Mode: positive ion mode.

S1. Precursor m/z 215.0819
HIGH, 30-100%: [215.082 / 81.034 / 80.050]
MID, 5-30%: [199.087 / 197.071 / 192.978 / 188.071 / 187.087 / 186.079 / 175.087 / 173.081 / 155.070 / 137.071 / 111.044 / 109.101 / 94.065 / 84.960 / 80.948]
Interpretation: The ion is C12H11N2O2+. Retention time: 95 s.
Annotated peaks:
m/z 80.050 C5H6N+
m/z 81.034 C5H5O+
m/z 94.065 C6H8N+
m/z 111.044 C6H7O2+
m/z 187.087 C11H11N2O+
m/z 188.071 C11H10NO2+
m/z 197.071 C12H9N2O+
m/z 215.082 C12H11N2O2+ precursor

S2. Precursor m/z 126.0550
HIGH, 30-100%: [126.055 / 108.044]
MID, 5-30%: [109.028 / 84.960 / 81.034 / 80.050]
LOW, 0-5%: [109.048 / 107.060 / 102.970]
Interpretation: C6H8NO2+; most likely C6H7NO2 as [M+H]+. No structure assigned. Likely class: Phenols. Retention time: 109 s.
Annotated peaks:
m/z 80.050 C5H6N+
m/z 81.034 C5H5O+
m/z 108.044 C6H6NO+
m/z 109.028 C6H5O2+
m/z 126.055 C6H8NO2+ precursor
Chance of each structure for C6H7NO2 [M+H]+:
4-aminobenzene-1,3-diol, Nc1ccc(O)cc1O 6%
4-Aminocatechol, Nc1ccc(O)c(O)c1 6%
3-aminobenzene-1,2-diol, Nc1cccc(O)c1O 6%
2-aminobenzene-1,3-diol, Nc1c(O)cccc1O 5%
aminohydroquinone, Nc1cc(O)ccc1O 4%
none of these 73%

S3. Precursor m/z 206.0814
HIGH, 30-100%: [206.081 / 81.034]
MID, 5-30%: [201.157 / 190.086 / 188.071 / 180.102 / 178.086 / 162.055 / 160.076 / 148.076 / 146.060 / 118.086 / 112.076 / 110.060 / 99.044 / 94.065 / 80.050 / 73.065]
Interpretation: C11H12NO3+; most likely C11H11NO3 as [M+H]+. No structure assigned. Retention time: 95 s.
Annotated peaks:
m/z 80.050 C5H6N+
m/z 81.034 C5H5O+
m/z 94.065 C6H8N+
m/z 99.044 C5H7O2+
m/z 110.060 C6H8NO+
m/z 146.060 C9H8NO+
m/z 148.076 C9H10NO+
m/z 160.076 C10H10NO+
m/z 162.055 C9H8NO2+
m/z 178.086 C10H12NO2+
m/z 188.071 C11H10NO2+
m/z 206.081 C11H12NO3+ precursor
Chance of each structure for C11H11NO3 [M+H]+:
N,N-bis(furan-2-ylmethyl)formamide, O=CN(Cc1ccco1)Cc1ccco1 16%
[5-(furan-2-ylmethyliminomethyl)furan-2-yl]methanol, OCc1ccc(C=NCc2ccco2)o1 4%
none of these 80%

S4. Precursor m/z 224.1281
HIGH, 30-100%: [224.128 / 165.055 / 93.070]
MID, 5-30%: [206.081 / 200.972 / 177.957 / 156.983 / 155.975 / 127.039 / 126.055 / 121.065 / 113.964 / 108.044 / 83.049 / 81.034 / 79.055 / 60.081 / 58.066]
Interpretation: The ion is C12H18NO3+. Retention time: 109 s.
Annotated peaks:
m/z 58.066 C3H8N+
m/z 60.081 C3H10N+
m/z 79.055 C6H7+
m/z 81.034 C5H5O+
m/z 83.049 C5H7O+
m/z 93.070 C7H9+
m/z 108.044 C6H6NO+
m/z 121.065 C8H9O+
m/z 126.055 C6H8NO2+
m/z 127.039 C6H7O3+
m/z 165.055 C9H9O3+
m/z 224.128 C12H18NO3+ precursor

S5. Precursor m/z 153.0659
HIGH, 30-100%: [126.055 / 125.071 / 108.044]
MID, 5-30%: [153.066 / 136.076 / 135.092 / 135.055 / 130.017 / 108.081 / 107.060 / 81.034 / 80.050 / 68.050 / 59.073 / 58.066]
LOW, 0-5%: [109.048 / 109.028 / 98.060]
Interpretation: C7H9N2O2+; most likely C7H8N2O2 as [M+H]+. No structure assigned. Retention time: 96 s.
Annotated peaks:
m/z 68.050 C4H6N+
m/z 80.050 C5H6N+
m/z 81.034 C5H5O+
m/z 107.060 C6H7N2+
m/z 108.044 C6H6NO+
m/z 109.028 C6H5O2+
m/z 125.071 C6H9N2O+
m/z 126.055 C6H8NO2+
m/z 135.055 C7H7N2O+
m/z 153.066 C7H9N2O2+ precursor

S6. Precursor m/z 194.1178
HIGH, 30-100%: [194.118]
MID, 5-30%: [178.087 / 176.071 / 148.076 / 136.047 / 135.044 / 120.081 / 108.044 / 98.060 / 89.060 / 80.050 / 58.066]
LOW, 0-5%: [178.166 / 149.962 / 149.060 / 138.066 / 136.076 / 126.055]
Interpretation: The ion is C11H16NO2+. Retention time: 103 s.
Annotated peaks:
m/z 58.066 C3H8N+
m/z 80.050 C5H6N+
m/z 98.060 C5H8NO+
m/z 108.044 C6H6NO+
m/z 120.081 C8H10N+
m/z 126.055 C6H8NO2+
m/z 135.044 C8H7O2+
m/z 136.076 C8H10NO+
m/z 148.076 C9H10NO+
m/z 149.060 C9H9O2+
m/z 178.087 C10H12NO2+
m/z 194.118 C11H16NO2+ precursor
Chance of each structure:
(3-carboxyphenyl)methyl-trimethylazanium, C[N+](C)(C)Cc1cccc(C(=O)O)c1 as [M]+ 22%
(4-carboxyphenyl)methyl-trimethylazanium, C[N+](C)(C)Cc1ccc(C(=O)O)cc1 as [M]+ 15%
1,3-Benzodioxolylbutanamine, CCC(N)Cc1ccc2c(c1)OCO2 as [M+H]+ 8%
C[N+](C)(C)Cc1ccc2c(c1)OCO2 as [M]+ (in silico) 3%
none of these 52%

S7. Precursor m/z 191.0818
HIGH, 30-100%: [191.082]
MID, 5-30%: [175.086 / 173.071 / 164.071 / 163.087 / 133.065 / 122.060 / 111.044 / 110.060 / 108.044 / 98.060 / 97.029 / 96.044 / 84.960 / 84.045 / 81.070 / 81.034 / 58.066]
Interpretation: The ion is C10H11N2O2+. Retention time: 113 s.
Annotated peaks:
m/z 81.034 C5H5O+
m/z 81.070 C6H9+
m/z 84.045 C4H6NO+
m/z 96.044 C5H6NO+
m/z 97.029 C5H5O2+
m/z 98.060 C5H8NO+
m/z 108.044 C6H6NO+
m/z 110.060 C6H8NO+
m/z 111.044 C6H7O2+
m/z 122.060 C7H8NO+
m/z 133.065 C9H9O+
m/z 163.087 C9H11N2O+
m/z 164.071 C9H10NO2+
m/z 173.071 C10H9N2O+
m/z 191.082 C10H11N2O2+ precursor

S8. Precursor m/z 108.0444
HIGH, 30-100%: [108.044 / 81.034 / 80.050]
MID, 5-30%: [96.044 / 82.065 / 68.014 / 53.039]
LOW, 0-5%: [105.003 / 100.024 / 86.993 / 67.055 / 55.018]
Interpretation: The ion is C6H6NO+. May be an in-source fragment of S5. Retention time: 97 s.
Annotated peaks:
m/z 53.039 C4H5+
m/z 55.018 C3H3O+
m/z 68.014 C3H2NO+
m/z 80.050 C5H6N+
m/z 81.034 C5H5O+
m/z 108.044 C6H6NO+ precursor

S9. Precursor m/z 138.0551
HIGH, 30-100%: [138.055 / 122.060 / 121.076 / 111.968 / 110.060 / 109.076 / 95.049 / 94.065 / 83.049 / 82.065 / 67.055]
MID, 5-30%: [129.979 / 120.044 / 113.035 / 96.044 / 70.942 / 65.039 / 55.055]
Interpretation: The ion is C7H8NO2+. Retention time: 97 s.
Annotated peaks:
m/z 55.055 C4H7+
m/z 65.039 C5H5+
m/z 67.055 C5H7+
m/z 82.065 C5H8N+
m/z 83.049 C5H7O+
m/z 94.065 C6H8N+
m/z 95.049 C6H7O+
m/z 96.044 C5H6NO+
m/z 110.060 C6H8NO+
m/z 120.044 C7H6NO+
m/z 138.055 C7H8NO2+ precursor

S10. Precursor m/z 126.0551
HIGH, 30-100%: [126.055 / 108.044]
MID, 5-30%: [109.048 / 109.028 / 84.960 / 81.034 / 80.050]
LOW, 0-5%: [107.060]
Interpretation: C6H8NO2+; most likely C6H7NO2 as [M+H]+. No structure assigned. Likely class: Phenols. Retention time: 99 s.
Annotated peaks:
m/z 80.050 C5H6N+
m/z 81.034 C5H5O+
m/z 108.044 C6H6NO+
m/z 109.028 C6H5O2+
m/z 126.055 C6H8NO2+ precursor
Chance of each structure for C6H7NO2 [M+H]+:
4-aminobenzene-1,3-diol, Nc1ccc(O)cc1O 6%
4-Aminocatechol, Nc1ccc(O)c(O)c1 6%
3-aminobenzene-1,2-diol, Nc1cccc(O)c1O 6%
2-aminobenzene-1,3-diol, Nc1c(O)cccc1O 5%
aminohydroquinone, Nc1cc(O)ccc1O 4%
none of these 73%

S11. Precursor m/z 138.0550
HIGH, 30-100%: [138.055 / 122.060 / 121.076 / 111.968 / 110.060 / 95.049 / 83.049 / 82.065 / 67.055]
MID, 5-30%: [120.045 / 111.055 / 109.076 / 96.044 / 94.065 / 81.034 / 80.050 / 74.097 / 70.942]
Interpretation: The ion is C7H8NO2+. Retention time: 108 s.
Annotated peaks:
m/z 67.055 C5H7+
m/z 80.050 C5H6N+
m/z 81.034 C5H5O+
m/z 82.065 C5H8N+
m/z 83.049 C5H7O+
m/z 94.065 C6H8N+
m/z 95.049 C6H7O+
m/z 96.044 C5H6NO+
m/z 110.060 C6H8NO+
m/z 120.045 C7H6NO+
m/z 138.055 C7H8NO2+ precursor

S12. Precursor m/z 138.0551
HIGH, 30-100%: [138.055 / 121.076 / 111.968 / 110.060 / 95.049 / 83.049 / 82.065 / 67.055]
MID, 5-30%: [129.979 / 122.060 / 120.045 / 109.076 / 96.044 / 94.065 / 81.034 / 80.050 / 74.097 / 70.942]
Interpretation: The ion is C7H8NO2+. Retention time: 87 s.
Annotated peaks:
m/z 67.055 C5H7+
m/z 80.050 C5H6N+
m/z 81.034 C5H5O+
m/z 82.065 C5H8N+
m/z 83.049 C5H7O+
m/z 94.065 C6H8N+
m/z 95.049 C6H7O+
m/z 96.044 C5H6NO+
m/z 110.060 C6H8NO+
m/z 120.045 C7H6NO+
m/z 138.055 C7H8NO2+ precursor

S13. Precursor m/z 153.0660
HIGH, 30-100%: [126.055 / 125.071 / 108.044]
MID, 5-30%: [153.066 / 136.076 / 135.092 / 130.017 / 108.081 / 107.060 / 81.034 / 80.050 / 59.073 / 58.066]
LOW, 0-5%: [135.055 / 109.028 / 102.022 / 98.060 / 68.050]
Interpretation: C7H9N2O2+; most likely C7H8N2O2 as [M+H]+. No structure assigned. Retention time: 117 s.
Annotated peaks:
m/z 80.050 C5H6N+
m/z 81.034 C5H5O+
m/z 98.060 C5H8NO+
m/z 107.060 C6H7N2+
m/z 108.044 C6H6NO+
m/z 109.028 C6H5O2+
m/z 125.071 C6H9N2O+
m/z 126.055 C6H8NO2+
m/z 135.055 C7H7N2O+
m/z 153.066 C7H9N2O2+ precursor

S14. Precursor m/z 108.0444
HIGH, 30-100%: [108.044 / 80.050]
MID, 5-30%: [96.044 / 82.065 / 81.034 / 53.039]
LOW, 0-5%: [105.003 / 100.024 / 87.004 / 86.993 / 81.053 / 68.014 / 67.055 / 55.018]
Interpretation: The ion is C6H6NO+. Retention time: 108 s.
Annotated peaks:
m/z 53.039 C4H5+
m/z 55.018 C3H3O+
m/z 68.014 C3H2NO+
m/z 80.050 C5H6N+
m/z 81.034 C5H5O+
m/z 108.044 C6H6NO+ precursor
Chance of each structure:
3-amino-4-hydroxycyclohexa-2,5-dien-1-one, NC1=CC(=O)C=CC1O as [M+H-H2O]+ 9%
Pyridine-3-carbaldehyde, O=Cc1cccnc1 as [M+H]+ 5%
none of these 86%

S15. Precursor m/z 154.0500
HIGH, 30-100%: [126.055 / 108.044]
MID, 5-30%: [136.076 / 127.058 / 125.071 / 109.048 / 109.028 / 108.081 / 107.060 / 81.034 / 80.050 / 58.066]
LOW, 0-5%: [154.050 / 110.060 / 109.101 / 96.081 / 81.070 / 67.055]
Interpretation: C7H8NO3+; most likely C7H7NO3 as [M+H]+. No structure assigned. Retention time: 94 s.
Annotated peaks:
m/z 67.055 C5H7+
m/z 80.050 C5H6N+
m/z 81.034 C5H5O+
m/z 108.044 C6H6NO+
m/z 109.028 C6H5O2+
m/z 110.060 C6H8NO+
m/z 126.055 C6H8NO2+
m/z 154.050 C7H8NO3+ precursor

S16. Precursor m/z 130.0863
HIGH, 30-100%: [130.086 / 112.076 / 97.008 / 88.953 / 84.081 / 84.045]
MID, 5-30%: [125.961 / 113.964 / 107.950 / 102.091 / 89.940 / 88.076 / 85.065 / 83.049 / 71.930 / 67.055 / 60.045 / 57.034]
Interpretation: The ion is C6H12NO2+. Retention time: 115 s.
Annotated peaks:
m/z 57.034 C3H5O+
m/z 60.045 C2H6NO+
m/z 67.055 C5H7+
m/z 83.049 C5H7O+
m/z 84.045 C4H6NO+
m/z 84.081 C5H10N+
m/z 85.065 C5H9O+
m/z 88.076 C4H10NO+
m/z 102.091 C5H12NO+
m/z 112.076 C6H10NO+
m/z 130.086 C6H12NO2+ precursor

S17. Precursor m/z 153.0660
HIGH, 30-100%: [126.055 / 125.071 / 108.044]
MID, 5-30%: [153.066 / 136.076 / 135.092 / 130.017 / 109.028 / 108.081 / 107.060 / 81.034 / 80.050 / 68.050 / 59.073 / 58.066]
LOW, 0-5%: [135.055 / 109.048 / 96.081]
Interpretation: C7H9N2O2+; most likely C7H8N2O2 as [M+H]+. No structure assigned. Retention time: 85 s.
Annotated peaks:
m/z 68.050 C4H6N+
m/z 80.050 C5H6N+
m/z 81.034 C5H5O+
m/z 107.060 C6H7N2+
m/z 108.044 C6H6NO+
m/z 109.028 C6H5O2+
m/z 125.071 C6H9N2O+
m/z 126.055 C6H8NO2+
m/z 135.055 C7H7N2O+
m/z 153.066 C7H9N2O2+ precursor

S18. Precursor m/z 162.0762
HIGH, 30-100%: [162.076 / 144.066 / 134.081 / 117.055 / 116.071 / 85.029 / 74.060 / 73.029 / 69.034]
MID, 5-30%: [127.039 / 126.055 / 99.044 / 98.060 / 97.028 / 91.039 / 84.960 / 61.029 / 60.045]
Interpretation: The ion is C6H12NO4+. Retention time: 108 s.
Annotated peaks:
m/z 60.045 C2H6NO+
m/z 61.029 C2H5O2+
m/z 69.034 C4H5O+
m/z 73.029 C3H5O2+
m/z 74.060 C3H8NO+
m/z 85.029 C4H5O2+
m/z 91.039 C3H7O3+
m/z 97.028 C5H5O2+
m/z 98.060 C5H8NO+
m/z 99.044 C5H7O2+
m/z 116.071 C5H10NO2+
m/z 117.055 C5H9O3+
m/z 126.055 C6H8NO2+
m/z 127.039 C6H7O3+
m/z 134.081 C5H12NO3+
m/z 144.066 C6H10NO3+
m/z 162.076 C6H12NO4+ precursor

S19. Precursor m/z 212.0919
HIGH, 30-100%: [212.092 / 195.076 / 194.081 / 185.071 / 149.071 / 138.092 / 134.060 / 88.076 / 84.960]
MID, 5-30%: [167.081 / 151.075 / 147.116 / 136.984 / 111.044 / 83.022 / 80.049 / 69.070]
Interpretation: The ion is C10H14NO4+. Retention time: 109 s.
Annotated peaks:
m/z 69.070 C5H9+
m/z 80.049 C5H6N+
m/z 88.076 C4H10NO+
m/z 111.044 C6H7O2+
m/z 134.060 C8H8NO+
m/z 138.092 C8H12NO+
m/z 151.075 C9H11O2+
m/z 194.081 C10H12NO3+
m/z 212.092 C10H14NO4+ precursor

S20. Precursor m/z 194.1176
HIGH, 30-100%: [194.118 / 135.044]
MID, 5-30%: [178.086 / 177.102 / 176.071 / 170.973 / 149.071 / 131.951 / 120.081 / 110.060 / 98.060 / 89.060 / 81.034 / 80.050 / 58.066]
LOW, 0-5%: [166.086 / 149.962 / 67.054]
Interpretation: The ion is C11H16NO2+. Retention time: 113 s.
Annotated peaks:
m/z 58.066 C3H8N+
m/z 67.054 C5H7+
m/z 80.050 C5H6N+
m/z 81.034 C5H5O+
m/z 98.060 C5H8NO+
m/z 110.060 C6H8NO+
m/z 120.081 C8H10N+
m/z 135.044 C8H7O2+
m/z 166.086 C9H12NO2+
m/z 178.086 C10H12NO2+
m/z 194.118 C11H16NO2+ precursor
Chance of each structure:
(3-carboxyphenyl)methyl-trimethylazanium, C[N+](C)(C)Cc1cccc(C(=O)O)c1 as [M]+ 21%
(4-carboxyphenyl)methyl-trimethylazanium, C[N+](C)(C)Cc1ccc(C(=O)O)cc1 as [M]+ 15%
1,3-Benzodioxolylbutanamine, CCC(N)Cc1ccc2c(c1)OCO2 as [M+H]+ 8%
C[N+](C)(C)Cc1ccc2c(c1)OCO2 as [M]+ (in silico) 3%
none of these 53%

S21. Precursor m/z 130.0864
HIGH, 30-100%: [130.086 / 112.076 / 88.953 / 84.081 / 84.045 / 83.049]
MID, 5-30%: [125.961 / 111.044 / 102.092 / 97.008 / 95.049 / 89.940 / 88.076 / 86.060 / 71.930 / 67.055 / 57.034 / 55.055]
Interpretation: The ion is C6H12NO2+. Retention time: 105 s.
Annotated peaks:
m/z 55.055 C4H7+
m/z 57.034 C3H5O+
m/z 67.055 C5H7+
m/z 83.049 C5H7O+
m/z 84.045 C4H6NO+
m/z 84.081 C5H10N+
m/z 86.060 C4H8NO+
m/z 88.076 C4H10NO+
m/z 95.049 C6H7O+
m/z 102.092 C5H12NO+
m/z 112.076 C6H10NO+
m/z 130.086 C6H12NO2+ precursor
Chance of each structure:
Nipecotic acid, O=C(O)C1CCCNC1 as [M+H]+ 24%
Afegostat, OCC1CNCC(O)C1O as [M+H-H2O]+ 12%
2-aminocyclopentanecarboxylic acid, NC1CCCC1C(=O)O as [M+H]+ 4%
none of these 60%

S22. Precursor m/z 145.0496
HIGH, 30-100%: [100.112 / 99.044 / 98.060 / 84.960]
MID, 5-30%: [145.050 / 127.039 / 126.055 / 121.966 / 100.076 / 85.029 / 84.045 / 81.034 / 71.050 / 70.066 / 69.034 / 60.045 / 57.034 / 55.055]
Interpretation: The ion is C6H9O4+. Retention time: 116 s.
Annotated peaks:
m/z 55.055 C4H7+
m/z 57.034 C3H5O+
m/z 69.034 C4H5O+
m/z 71.050 C4H7O+
m/z 81.034 C5H5O+
m/z 85.029 C4H5O2+
m/z 99.044 C5H7O2+
m/z 127.039 C6H7O3+
m/z 145.050 C6H9O4+ precursor

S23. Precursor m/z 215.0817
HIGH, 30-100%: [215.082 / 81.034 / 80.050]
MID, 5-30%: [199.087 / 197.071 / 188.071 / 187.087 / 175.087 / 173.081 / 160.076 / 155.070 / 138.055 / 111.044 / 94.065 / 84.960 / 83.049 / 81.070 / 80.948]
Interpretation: The ion is C12H11N2O2+. Retention time: 117 s.
Annotated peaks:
m/z 80.050 C5H6N+
m/z 81.034 C5H5O+
m/z 83.049 C5H7O+
m/z 94.065 C6H8N+
m/z 111.044 C6H7O2+
m/z 138.055 C7H8NO2+
m/z 160.076 C10H10NO+
m/z 187.087 C11H11N2O+
m/z 188.071 C11H10NO2+
m/z 197.071 C12H9N2O+
m/z 215.082 C12H11N2O2+ precursor

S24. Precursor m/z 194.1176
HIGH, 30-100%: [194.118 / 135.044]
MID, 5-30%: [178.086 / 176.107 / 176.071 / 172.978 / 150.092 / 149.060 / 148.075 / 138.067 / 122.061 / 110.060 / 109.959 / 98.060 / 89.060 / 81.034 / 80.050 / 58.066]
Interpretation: The ion is C11H16NO2+. Retention time: 92 s.
Annotated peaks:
m/z 58.066 C3H8N+
m/z 80.050 C5H6N+
m/z 81.034 C5H5O+
m/z 98.060 C5H8NO+
m/z 110.060 C6H8NO+
m/z 122.061 C7H8NO+
m/z 135.044 C8H7O2+
m/z 148.075 C9H10NO+
m/z 149.060 C9H9O2+
m/z 150.092 C9H12NO+
m/z 176.107 C11H14NO+
m/z 178.086 C10H12NO2+
m/z 194.118 C11H16NO2+ precursor
Chance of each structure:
(3-carboxyphenyl)methyl-trimethylazanium, C[N+](C)(C)Cc1cccc(C(=O)O)c1 as [M]+ 21%
(4-carboxyphenyl)methyl-trimethylazanium, C[N+](C)(C)Cc1ccc(C(=O)O)cc1 as [M]+ 15%
1,3-Benzodioxolylbutanamine, CCC(N)Cc1ccc2c(c1)OCO2 as [M+H]+ 8%
C[N+](C)(C)Cc1ccc2c(c1)OCO2 as [M]+ (in silico) 3%
none of these 53%

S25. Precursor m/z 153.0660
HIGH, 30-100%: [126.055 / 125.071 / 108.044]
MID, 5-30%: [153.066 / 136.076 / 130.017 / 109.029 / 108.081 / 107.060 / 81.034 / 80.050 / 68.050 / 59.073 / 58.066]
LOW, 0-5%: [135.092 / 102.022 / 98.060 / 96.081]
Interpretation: C7H9N2O2+; most likely C7H8N2O2 as [M+H]+. No structure assigned. Retention time: 107 s.
Annotated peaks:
m/z 68.050 C4H6N+
m/z 80.050 C5H6N+
m/z 81.034 C5H5O+
m/z 107.060 C6H7N2+
m/z 108.044 C6H6NO+
m/z 109.029 C6H5O2+
m/z 125.071 C6H9N2O+
m/z 126.055 C6H8NO2+
m/z 153.066 C7H9N2O2+ precursor

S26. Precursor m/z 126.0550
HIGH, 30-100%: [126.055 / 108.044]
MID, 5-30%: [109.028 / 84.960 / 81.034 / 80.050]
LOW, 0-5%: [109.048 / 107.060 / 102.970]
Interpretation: C6H8NO2+; most likely C6H7NO2 as [M+H]+. No structure assigned. Likely class: Phenols. Retention time: 88 s.
Annotated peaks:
m/z 80.050 C5H6N+
m/z 81.034 C5H5O+
m/z 108.044 C6H6NO+
m/z 109.028 C6H5O2+
m/z 126.055 C6H8NO2+ precursor
Chance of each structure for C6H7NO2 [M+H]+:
4-aminobenzene-1,3-diol, Nc1ccc(O)cc1O 6%
4-Aminocatechol, Nc1ccc(O)c(O)c1 6%
3-aminobenzene-1,2-diol, Nc1cccc(O)c1O 6%
2-aminobenzene-1,3-diol, Nc1c(O)cccc1O 5%
aminohydroquinone, Nc1cc(O)ccc1O 4%
none of these 73%

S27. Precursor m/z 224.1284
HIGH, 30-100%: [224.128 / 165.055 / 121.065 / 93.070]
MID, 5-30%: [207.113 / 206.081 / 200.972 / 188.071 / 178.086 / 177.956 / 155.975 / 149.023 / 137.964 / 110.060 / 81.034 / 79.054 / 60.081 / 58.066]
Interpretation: The ion is C12H18NO3+. Retention time: 99 s.
Annotated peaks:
m/z 58.066 C3H8N+
m/z 60.081 C3H10N+
m/z 79.054 C6H7+
m/z 81.034 C5H5O+
m/z 93.070 C7H9+
m/z 110.060 C6H8NO+
m/z 121.065 C8H9O+
m/z 165.055 C9H9O3+
m/z 178.086 C10H12NO2+
m/z 224.128 C12H18NO3+ precursor

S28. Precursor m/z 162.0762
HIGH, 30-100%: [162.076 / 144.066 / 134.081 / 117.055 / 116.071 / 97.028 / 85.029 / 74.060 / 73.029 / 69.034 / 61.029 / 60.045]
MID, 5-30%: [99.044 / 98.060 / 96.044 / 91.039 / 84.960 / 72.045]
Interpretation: Unknown. Retention time: 97 s.

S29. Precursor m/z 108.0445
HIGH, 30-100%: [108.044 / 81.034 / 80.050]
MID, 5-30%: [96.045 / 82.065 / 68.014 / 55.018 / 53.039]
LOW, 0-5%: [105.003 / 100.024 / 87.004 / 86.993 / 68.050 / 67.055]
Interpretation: The ion is C6H6NO+. May be an in-source fragment of S26. Retention time: 87 s.
Annotated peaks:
m/z 53.039 C4H5+
m/z 55.018 C3H3O+
m/z 68.014 C3H2NO+
m/z 80.050 C5H6N+
m/z 81.034 C5H5O+
m/z 108.044 C6H6NO+ precursor

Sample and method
Organism: Homo sapiens
MS platform: Q Exactive
Material: human milk
